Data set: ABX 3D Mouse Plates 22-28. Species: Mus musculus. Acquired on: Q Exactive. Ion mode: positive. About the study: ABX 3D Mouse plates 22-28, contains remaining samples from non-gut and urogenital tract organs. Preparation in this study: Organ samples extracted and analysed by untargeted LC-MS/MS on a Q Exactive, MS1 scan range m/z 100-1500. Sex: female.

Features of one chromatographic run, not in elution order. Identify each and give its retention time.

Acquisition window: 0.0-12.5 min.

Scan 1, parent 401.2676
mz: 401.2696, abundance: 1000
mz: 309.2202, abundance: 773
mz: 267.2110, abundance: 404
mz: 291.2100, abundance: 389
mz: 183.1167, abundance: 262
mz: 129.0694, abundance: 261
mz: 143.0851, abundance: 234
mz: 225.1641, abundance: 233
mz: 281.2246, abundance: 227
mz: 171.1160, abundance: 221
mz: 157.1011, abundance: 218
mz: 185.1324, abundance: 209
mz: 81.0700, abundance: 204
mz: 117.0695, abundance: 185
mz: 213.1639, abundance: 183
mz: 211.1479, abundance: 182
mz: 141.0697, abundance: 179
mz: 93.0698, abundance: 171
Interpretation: Composition C25H37O4+; not identified further. (p = 1.00). tR 6.2 min.
Fragment ions: 401.2696 precursor; 309.2202 C22H29O+ loss of C3H8O3; 291.2100 C22H27+ loss of C3H10O4; 267.2110 C20H27+ loss of C5H10O4; 225.1641 C17H21+ loss of C8H16O4; 213.1639 C16H21+ loss of C9H16O4; 211.1479 C16H19+ loss of C9H18O4; 185.1324 C14H17+; 183.1167 C14H15+; 171.1160 C13H15+; 157.1011 C12H13+; 143.0851 C11H11+; 141.0697 C11H9+; 129.0694 C10H9+; 117.0695 C9H9+; 93.0698 C7H9+; 81.0700 C6H9+

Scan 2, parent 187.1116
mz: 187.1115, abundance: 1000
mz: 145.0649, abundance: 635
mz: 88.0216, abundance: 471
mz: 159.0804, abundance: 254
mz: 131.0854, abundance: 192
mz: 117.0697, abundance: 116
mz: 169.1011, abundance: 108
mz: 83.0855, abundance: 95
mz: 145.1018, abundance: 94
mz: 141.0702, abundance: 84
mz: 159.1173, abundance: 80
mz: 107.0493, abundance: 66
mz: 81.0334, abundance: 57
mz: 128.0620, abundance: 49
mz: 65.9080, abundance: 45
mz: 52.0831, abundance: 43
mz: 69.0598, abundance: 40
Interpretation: Composition C13H15O+; not identified further. (p = 0.99). tR 4.0 min.
Fragment ions: 187.1115 precursor; 169.1011 C13H13+ loss of H2O; 159.1173 C12H15+ loss of CO; 159.0804 C11H11O+ loss of C2H4; 145.1018 C11H13+ loss of C2H2O; 145.0649 C10H9O+ loss of C3H6; 141.0702 C11H9+ loss of C2H6O; 131.0854 C10H11+ loss of C3H4O; 117.0697 C9H9+ loss of C4H6O; 107.0493 C7H7O+ loss of C6H8; 83.0855 C6H11+ loss of C7H4O; 81.0334 C5H5O+ loss of C8H10

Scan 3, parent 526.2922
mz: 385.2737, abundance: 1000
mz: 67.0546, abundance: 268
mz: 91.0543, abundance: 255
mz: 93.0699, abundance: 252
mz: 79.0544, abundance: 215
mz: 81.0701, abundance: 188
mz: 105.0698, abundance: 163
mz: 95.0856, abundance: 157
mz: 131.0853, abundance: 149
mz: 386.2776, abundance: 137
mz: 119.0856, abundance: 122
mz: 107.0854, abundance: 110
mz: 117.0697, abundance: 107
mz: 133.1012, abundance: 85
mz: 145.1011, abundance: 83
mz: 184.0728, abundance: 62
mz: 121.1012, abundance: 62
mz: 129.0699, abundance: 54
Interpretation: Composition C27H45NO7P+; not identified further. Class: Glycerophospholipids. (p = 1.00). tR 6.0 min.
Fragment ions: 385.2737 C25H37O3+ loss of C2H8NO4P; 184.0728 C5H15NO4P+; 145.1011 C11H13+; 133.1012 C10H13+; 131.0853 C10H11+; 129.0699 C10H9+; 121.1012 C9H13+; 119.0856 C9H11+; 117.0697 C9H9+; 107.0854 C8H11+; 105.0698 C8H9+; 95.0856 C7H11+; 93.0699 C7H9+; 91.0543 C7H7+; 81.0701 C6H9+; 79.0544 C6H7+; 67.0546 C5H7+

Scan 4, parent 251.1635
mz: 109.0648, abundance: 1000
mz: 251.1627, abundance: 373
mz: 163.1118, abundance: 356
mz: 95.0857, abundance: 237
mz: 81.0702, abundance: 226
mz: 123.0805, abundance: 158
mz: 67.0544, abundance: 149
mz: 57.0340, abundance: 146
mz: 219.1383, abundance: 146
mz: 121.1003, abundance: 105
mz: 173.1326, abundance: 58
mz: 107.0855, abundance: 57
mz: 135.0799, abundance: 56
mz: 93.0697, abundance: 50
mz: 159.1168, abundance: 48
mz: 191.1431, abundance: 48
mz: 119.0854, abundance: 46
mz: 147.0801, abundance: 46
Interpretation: Composition C15H23O3+; not identified further. (p = 0.99). tR 5.8 min.
Fragment ions: 251.1627 precursor; 219.1383 C14H19O2+ loss of CH4O; 191.1431 C13H19O+ loss of C2H4O2; 173.1326 C13H17+ loss of C2H6O3; 163.1118 C11H15O+ loss of C4H8O2; 159.1168 C12H15+ loss of C3H8O3; 147.0801 C10H11O+ loss of C5H12O2; 135.0799 C9H11O+ loss of C6H12O2; 123.0805 C8H11O+ loss of C7H12O2; 121.1003 C9H13+ loss of C6H10O3; 119.0854 C9H11+ loss of C6H12O3; 109.0648 C7H9O+ loss of C8H14O2; 107.0855 C8H11+ loss of C7H12O3; 95.0857 C7H11+ loss of C8H12O3; 93.0697 C7H9+ loss of C8H14O3; 81.0702 C6H9+ loss of C9H14O3; 67.0544 C5H7+ loss of C10H16O3; 57.0340 C3H5O+ loss of C12H18O2

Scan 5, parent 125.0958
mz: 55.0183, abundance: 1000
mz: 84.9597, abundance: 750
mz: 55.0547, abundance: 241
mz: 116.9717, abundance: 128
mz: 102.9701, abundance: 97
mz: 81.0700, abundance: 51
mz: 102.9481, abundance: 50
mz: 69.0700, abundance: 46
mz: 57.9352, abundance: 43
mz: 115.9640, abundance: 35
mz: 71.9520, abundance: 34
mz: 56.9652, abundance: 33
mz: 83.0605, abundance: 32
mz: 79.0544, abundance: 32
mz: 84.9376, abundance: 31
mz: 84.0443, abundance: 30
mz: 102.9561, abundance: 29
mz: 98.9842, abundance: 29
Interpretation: Composition C8H13O+; not identified further. (p = 0.90). tR 7.2 min.
Fragment ions: 81.0700 C6H9+ loss of C2H4O; 69.0700 C5H9+ loss of C3H4O; 55.0547 C4H7+ loss of C4H6O; 55.0183 C3H3O+ loss of C5H10

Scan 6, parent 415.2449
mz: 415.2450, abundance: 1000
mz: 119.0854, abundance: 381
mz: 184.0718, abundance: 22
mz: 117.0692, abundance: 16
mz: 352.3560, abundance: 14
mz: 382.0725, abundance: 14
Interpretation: Composition C23H36NaO5+; not identified further. Another ion of the same compound would help confirm this. (p = 0.94). tR 5.8 min.
Fragment ions: 415.2450 precursor; 119.0854 C9H11+; 117.0692 C9H9+

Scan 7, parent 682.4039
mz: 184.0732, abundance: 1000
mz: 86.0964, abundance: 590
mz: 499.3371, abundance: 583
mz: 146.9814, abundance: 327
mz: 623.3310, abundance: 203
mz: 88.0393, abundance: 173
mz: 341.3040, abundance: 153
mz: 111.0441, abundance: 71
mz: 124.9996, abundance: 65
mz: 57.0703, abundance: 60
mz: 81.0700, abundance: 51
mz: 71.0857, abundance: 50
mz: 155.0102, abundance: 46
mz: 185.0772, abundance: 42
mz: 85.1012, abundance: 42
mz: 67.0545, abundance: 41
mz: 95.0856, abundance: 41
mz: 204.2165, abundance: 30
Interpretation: Composition C34H62NNaO9P+; not identified further. (p = 0.91). tR 7.1 min.
Fragment ions: 623.3310 C31H53NaO9P+ loss of C3H9N; 341.3040 C21H41O3+; 146.9814 C2H5NaO4P+; 111.0441 C6H7O2+; 95.0856 C7H11+; 88.0393 C3H6NO2+; 86.0964 C5H12N+; 85.1012 C6H13+; 81.0700 C6H9+; 71.0857 C5H11+; 67.0545 C5H7+; 57.0703 C4H9+

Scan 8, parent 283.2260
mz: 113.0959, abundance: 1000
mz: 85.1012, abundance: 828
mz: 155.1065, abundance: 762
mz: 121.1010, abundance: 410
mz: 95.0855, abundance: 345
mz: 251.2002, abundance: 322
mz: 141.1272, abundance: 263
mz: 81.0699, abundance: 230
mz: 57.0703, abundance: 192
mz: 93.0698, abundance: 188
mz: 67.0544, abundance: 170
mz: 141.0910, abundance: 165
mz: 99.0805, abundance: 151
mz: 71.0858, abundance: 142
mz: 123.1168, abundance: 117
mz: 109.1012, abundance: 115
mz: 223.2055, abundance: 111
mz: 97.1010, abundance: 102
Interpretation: Composition C17H31O3+; not identified further. (p = 1.00). tR 7.1 min.
Fragment ions: 251.2002 C16H27O2+ loss of CH4O; 223.2055 C15H27O+ loss of C2H4O2; 155.1065 C9H15O2+ loss of C8H16O; 141.1272 C9H17O+ loss of C8H14O2; 141.0910 C8H13O2+ loss of C9H18O; 123.1168 C9H15+ loss of C8H16O3; 121.1010 C9H13+ loss of C8H18O3; 113.0959 C7H13O+ loss of C10H18O2; 109.1012 C8H13+ loss of C9H18O3; 99.0805 C6H11O+ loss of C11H20O2; 97.1010 C7H13+ loss of C10H18O3; 95.0855 C7H11+ loss of C10H20O3; 93.0698 C7H9+ loss of C10H22O3; 85.1012 C6H13+ loss of C11H18O3; 81.0699 C6H9+; 71.0858 C5H11+; 67.0544 C5H7+; 57.0703 C4H9+

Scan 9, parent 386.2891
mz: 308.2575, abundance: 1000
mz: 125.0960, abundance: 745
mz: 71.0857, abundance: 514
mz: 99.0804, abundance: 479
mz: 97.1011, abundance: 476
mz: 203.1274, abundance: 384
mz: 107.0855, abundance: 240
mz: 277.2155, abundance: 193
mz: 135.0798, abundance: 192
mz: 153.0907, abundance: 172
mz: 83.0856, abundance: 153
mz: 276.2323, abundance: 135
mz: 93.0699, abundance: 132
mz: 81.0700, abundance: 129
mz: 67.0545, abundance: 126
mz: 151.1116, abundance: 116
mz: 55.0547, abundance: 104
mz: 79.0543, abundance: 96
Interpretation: Tentative composition C21H40NO5+. Another ion of the same compound would help confirm this. (p = 0.61). tR 4.7 min.
Fragment ions: 308.2575 C19H34NO2+ loss of C2H6O3; 277.2155 C18H29O2+ loss of C3H11NO3; 276.2323 C18H30NO+ loss of C3H10O4; 203.1274 C10H19O4+ loss of C11H21NO; 153.0907 C9H13O2+; 151.1116 C10H15O+; 135.0798 C9H11O+; 125.0960 C8H13O+; 107.0855 C8H11+; 99.0804 C6H11O+; 97.1011 C7H13+; 93.0699 C7H9+; 83.0856 C6H11+; 81.0700 C6H9+; 79.0543 C6H7+; 71.0857 C5H11+; 67.0545 C5H7+; 55.0547 C4H7+

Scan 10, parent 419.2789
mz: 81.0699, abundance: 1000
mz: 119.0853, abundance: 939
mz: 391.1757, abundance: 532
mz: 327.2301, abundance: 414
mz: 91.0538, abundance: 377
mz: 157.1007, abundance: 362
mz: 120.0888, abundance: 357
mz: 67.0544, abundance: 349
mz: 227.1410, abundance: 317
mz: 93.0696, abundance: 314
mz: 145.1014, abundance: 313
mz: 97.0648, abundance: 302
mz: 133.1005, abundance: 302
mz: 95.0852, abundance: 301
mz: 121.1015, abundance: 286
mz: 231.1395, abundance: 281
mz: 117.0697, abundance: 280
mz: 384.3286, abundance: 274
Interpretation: Composition C25H39O5+; not identified further. (p = 0.94). tR 5.6 min.
Fragment ions: 157.1007 C12H13+; 145.1014 C11H13+; 133.1005 C10H13+; 121.1015 C9H13+; 119.0853 C9H11+; 117.0697 C9H9+; 97.0648 C6H9O+; 95.0852 C7H11+; 93.0696 C7H9+; 91.0538 C7H7+; 81.0699 C6H9+; 67.0544 C5H7+

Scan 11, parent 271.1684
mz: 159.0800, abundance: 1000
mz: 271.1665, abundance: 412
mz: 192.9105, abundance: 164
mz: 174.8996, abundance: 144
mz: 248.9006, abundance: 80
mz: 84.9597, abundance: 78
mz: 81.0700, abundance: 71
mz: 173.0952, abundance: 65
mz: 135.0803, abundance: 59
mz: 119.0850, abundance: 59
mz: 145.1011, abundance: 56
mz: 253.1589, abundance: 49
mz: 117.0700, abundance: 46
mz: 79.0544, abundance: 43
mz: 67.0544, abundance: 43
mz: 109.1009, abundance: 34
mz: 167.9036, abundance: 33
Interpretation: Composition C18H23O2+; not identified further. Class: Steroids and steroid derivatives. (p = 0.95). tR 4.9 min.
Structure candidates, most likely first: 0.27 Estrone, CC12CCC3c4ccc(O)cc4CCC3C1CCC2=O as [M+H]+; 0.10 CC12CCC3c4ccc(O)cc4CCC3C1CC1OC12 as [M+H]+; 0.05 Estriol, CC12CCC3c4ccc(O)cc4CCC3C1CC(O)C2O as [M+H-H2O]+; 0.04 COc1ccc2c(c1)CCC1C2CCC2(C)C(O)OCC12 as [M+H-H2O]+; 0.54 none of these
Fragment ions: 271.1665 precursor; 253.1589 C18H21O+ loss of H2O; 173.0952 C12H13O+ loss of C6H10O; 159.0800 C11H11O+ loss of C7H12O; 145.1011 C11H13+ loss of C7H10O2; 135.0803 C9H11O+ loss of C9H12O; 119.0850 C9H11+ loss of C9H12O2; 117.0700 C9H9+ loss of C9H14O2; 81.0700 C6H9+ loss of C12H14O2; 79.0544 C6H7+ loss of C12H16O2; 67.0544 C5H7+

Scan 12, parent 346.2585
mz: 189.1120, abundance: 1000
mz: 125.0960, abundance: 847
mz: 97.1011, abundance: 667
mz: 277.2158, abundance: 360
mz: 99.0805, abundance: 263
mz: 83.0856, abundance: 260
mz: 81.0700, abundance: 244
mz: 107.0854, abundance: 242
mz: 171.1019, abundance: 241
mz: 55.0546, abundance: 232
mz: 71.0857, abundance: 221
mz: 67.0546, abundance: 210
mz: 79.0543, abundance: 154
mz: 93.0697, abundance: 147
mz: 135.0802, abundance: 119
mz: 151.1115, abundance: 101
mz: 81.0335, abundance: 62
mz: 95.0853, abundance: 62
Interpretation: Composition C18H36NO5+; not identified further. (p = 0.91). tR 5.8 min.
Fragment ions: 189.1120 C9H17O4+ loss of C9H19NO; 171.1019 C9H15O3+ loss of C9H21NO2; 151.1115 C10H15O+ loss of C8H21NO4; 135.0802 C9H11O+; 125.0960 C8H13O+; 107.0854 C8H11+; 99.0805 C6H11O+; 97.1011 C7H13+; 95.0853 C7H11+; 93.0697 C7H9+; 83.0856 C6H11+; 81.0700 C6H9+; 81.0335 C5H5O+; 79.0543 C6H7+; 71.0857 C5H11+; 67.0546 C5H7+; 55.0546 C4H7+

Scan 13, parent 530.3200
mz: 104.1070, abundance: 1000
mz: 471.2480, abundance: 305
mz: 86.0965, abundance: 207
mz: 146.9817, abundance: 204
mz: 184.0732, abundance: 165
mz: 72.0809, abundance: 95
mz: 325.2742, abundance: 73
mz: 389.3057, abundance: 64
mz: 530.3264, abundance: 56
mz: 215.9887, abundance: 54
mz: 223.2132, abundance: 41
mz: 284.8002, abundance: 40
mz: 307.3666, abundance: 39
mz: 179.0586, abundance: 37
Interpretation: Composition C25H50NNaO7P+; not identified further. Class: Glycerophospholipids. (p = 1.00). tR 6.1 min.
Fragment ions: 530.3264 precursor; 471.2480 C22H41NaO7P+ loss of C3H9N; 325.2742 C20H37O3+; 146.9817 C2H5NaO4P+; 104.1070 C5H14NO+; 86.0965 C5H12N+; 72.0809 C4H10N+

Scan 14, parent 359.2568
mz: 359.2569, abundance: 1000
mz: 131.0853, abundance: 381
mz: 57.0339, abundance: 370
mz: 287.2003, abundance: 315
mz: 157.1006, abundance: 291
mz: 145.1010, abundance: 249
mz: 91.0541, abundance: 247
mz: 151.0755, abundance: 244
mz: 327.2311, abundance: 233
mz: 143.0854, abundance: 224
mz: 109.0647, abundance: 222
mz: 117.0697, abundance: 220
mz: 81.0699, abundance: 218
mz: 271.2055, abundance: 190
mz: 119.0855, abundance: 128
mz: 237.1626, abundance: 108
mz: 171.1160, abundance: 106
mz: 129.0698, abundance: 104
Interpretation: Composition C23H35O3+; not identified further. (p = 1.00). tR 7.7 min.
Fragment ions: 359.2569 precursor; 327.2311 C22H31O2+ loss of CH4O; 287.2003 C19H27O2+ loss of C4H8O; 271.2055 C19H27O+ loss of C4H8O2; 171.1160 C13H15+ loss of C10H20O3; 157.1006 C12H13+; 151.0755 C9H11O2+; 145.1010 C11H13+; 143.0854 C11H11+; 131.0853 C10H11+; 129.0698 C10H9+; 119.0855 C9H11+; 117.0697 C9H9+; 109.0647 C7H9O+; 91.0541 C7H7+; 81.0699 C6H9+; 57.0339 C3H5O+

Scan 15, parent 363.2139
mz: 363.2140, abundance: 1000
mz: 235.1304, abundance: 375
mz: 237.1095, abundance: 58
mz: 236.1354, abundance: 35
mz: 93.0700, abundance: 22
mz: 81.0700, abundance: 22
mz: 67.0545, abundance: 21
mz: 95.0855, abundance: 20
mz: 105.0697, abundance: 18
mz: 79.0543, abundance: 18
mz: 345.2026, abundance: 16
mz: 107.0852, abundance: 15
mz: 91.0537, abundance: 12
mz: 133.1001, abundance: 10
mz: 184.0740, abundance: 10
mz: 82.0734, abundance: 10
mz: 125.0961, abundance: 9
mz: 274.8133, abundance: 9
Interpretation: C19H32NaO5+; most likely C19H32O5 as [M+Na]+. No structure assigned. (p = 0.93). tR 6.0 min.
Fragment ions: 363.2140 precursor; 345.2026 C19H30NaO4+ loss of H2O; 237.1095 C11H18NaO4+ loss of C8H14O; 235.1304 C12H20NaO3+ loss of C7H12O2; 105.0697 C8H9+; 95.0855 C7H11+; 93.0700 C7H9+; 81.0700 C6H9+; 79.0543 C6H7+; 67.0545 C5H7+

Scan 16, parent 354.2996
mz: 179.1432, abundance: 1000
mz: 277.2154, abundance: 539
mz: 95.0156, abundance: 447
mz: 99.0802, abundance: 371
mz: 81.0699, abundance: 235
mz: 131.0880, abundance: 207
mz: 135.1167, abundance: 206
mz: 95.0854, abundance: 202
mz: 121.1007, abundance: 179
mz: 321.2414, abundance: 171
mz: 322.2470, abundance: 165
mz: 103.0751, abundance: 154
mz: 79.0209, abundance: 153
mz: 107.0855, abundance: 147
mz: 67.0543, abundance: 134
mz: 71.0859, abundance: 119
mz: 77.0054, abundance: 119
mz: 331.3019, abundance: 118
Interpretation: Composition C21H40NO3+; not identified further. (p = 0.98). tR 7.5 min.
Fragment ions: 277.2154 C18H29O2+ loss of C3H11NO; 179.1432 C12H19O+ loss of C9H21NO2; 135.1167 C10H15+; 121.1007 C9H13+; 107.0855 C8H11+; 103.0751 C5H11O2+; 99.0802 C6H11O+; 95.0854 C7H11+; 81.0699 C6H9+; 71.0859 C5H11+; 67.0543 C5H7+

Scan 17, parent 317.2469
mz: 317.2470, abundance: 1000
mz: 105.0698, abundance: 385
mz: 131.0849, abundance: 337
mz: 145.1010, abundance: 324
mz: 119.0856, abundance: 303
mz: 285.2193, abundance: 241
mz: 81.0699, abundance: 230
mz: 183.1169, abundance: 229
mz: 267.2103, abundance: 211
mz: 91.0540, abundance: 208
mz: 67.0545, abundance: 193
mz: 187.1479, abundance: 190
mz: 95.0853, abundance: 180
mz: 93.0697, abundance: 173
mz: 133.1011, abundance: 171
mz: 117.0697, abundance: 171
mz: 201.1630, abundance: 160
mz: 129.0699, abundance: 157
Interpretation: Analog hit: FA 20:4;O | [M+H-H2O]+ | delta +14.0157 | +CH2. That gives C21H33O2+. Likely change: one more CH2 (methylated form or homolog). Treat the relationship as a lead only. tR 7.2 min.
Fragment ions: 317.2470 precursor; 267.2103 C20H27+ loss of CH6O2; 201.1630 C15H21+ loss of C6H12O2; 187.1479 C14H19+ loss of C7H14O2; 145.1010 C11H13+ loss of C10H20O2; 133.1011 C10H13+ loss of C11H20O2; 131.0849 C10H11+ loss of C11H22O2; 129.0699 C10H9+ loss of C11H24O2; 119.0856 C9H11+ loss of C12H22O2; 117.0697 C9H9+; 105.0698 C8H9+; 95.0853 C7H11+; 93.0697 C7H9+; 91.0540 C7H7+; 81.0699 C6H9+; 67.0545 C5H7+

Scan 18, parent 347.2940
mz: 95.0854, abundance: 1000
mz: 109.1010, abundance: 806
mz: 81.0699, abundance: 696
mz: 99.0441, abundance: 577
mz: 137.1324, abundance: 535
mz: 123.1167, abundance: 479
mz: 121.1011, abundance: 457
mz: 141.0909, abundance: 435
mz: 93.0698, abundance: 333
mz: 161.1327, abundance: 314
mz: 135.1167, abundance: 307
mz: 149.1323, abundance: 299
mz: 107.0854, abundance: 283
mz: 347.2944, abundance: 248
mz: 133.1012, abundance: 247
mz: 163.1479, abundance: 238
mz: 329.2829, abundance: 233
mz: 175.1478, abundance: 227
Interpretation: Composition C23H39O2+; not identified further. (p = 0.98). tR 8.2 min.
Fragment ions: 347.2944 precursor; 329.2829 C23H37O+ loss of H2O; 175.1478 C13H19+ loss of C10H20O2; 163.1479 C12H19+ loss of C11H20O2; 161.1327 C12H17+ loss of C11H22O2; 149.1323 C11H17+ loss of C12H22O2; 141.0909 C8H13O2+; 137.1324 C10H17+; 135.1167 C10H15+; 133.1012 C10H13+; 123.1167 C9H15+; 121.1011 C9H13+; 109.1010 C8H13+; 107.0854 C8H11+; 99.0441 C5H7O2+; 95.0854 C7H11+; 93.0698 C7H9+; 81.0699 C6H9+

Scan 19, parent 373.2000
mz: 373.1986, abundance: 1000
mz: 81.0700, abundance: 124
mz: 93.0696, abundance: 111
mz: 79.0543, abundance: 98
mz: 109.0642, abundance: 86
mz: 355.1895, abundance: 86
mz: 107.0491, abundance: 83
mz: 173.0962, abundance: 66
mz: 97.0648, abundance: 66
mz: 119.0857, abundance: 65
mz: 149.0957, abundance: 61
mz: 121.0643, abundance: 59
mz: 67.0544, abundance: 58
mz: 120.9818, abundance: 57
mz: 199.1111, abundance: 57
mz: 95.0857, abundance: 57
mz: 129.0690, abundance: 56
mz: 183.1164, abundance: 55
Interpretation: Composition C22H29O5+; not identified further. (p = 0.99). tR 5.1 min.
Fragment ions: 373.1986 precursor; 355.1895 C22H27O4+ loss of H2O; 199.1111 C14H15O+ loss of C8H14O4; 183.1164 C14H15+ loss of C8H14O5; 173.0962 C12H13O+; 149.0957 C10H13O+; 129.0690 C10H9+; 121.0643 C8H9O+; 119.0857 C9H11+; 109.0642 C7H9O+; 107.0491 C7H7O+; 97.0648 C6H9O+; 95.0857 C7H11+; 93.0696 C7H9+; 81.0700 C6H9+; 79.0543 C6H7+; 67.0544 C5H7+

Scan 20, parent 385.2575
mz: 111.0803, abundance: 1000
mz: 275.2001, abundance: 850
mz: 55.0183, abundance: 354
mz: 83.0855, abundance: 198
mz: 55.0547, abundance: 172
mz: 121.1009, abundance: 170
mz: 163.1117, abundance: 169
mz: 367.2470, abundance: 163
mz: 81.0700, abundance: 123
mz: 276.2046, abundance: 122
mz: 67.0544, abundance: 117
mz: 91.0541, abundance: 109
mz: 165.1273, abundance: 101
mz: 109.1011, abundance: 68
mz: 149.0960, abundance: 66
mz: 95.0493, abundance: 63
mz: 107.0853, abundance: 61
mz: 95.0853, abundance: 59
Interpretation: C21H37O6+; most likely C21H36O6 as [M+H]+. No structure assigned. (p = 0.77). tR 5.4 min.
Fragment ions: 367.2470 C21H35O5+ loss of H2O; 275.2001 C18H27O2+ loss of C3H10O4; 165.1273 C11H17O+; 163.1117 C11H15O+; 149.0960 C10H13O+; 121.1009 C9H13+; 111.0803 C7H11O+; 109.1011 C8H13+; 107.0853 C8H11+; 95.0853 C7H11+; 95.0493 C6H7O+; 91.0541 C7H7+; 83.0855 C6H11+; 81.0700 C6H9+; 67.0544 C5H7+; 55.0547 C4H7+; 55.0183 C3H3O+

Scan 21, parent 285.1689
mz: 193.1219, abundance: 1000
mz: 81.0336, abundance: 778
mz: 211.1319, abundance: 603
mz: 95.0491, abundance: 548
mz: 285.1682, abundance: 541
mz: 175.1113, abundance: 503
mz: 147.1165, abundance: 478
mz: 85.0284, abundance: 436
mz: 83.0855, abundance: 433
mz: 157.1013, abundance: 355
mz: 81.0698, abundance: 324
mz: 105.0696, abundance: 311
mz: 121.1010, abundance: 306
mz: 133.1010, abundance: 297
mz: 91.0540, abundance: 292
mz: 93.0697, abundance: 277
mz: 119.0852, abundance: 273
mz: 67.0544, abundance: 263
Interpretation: Composition C15H25O5+; not identified further. Class: Fatty Acyls. (p = 1.00). tR 5.5 min.
Fragment ions: 285.1682 precursor; 211.1319 C12H19O3+ loss of C3H6O2; 193.1219 C12H17O2+ loss of C3H8O3; 175.1113 C12H15O+ loss of C3H10O4; 157.1013 C12H13+ loss of C3H12O5; 147.1165 C11H15+ loss of C4H10O5; 133.1010 C10H13+ loss of C5H12O5; 121.1010 C9H13+ loss of C6H12O5; 119.0852 C9H11+ loss of C6H14O5; 105.0696 C8H9+ loss of C7H16O5; 95.0491 C6H7O+ loss of C9H18O4; 93.0697 C7H9+ loss of C8H16O5; 91.0540 C7H7+ loss of C8H18O5; 85.0284 C4H5O2+; 83.0855 C6H11+; 81.0698 C6H9+; 81.0336 C5H5O+; 67.0544 C5H7+
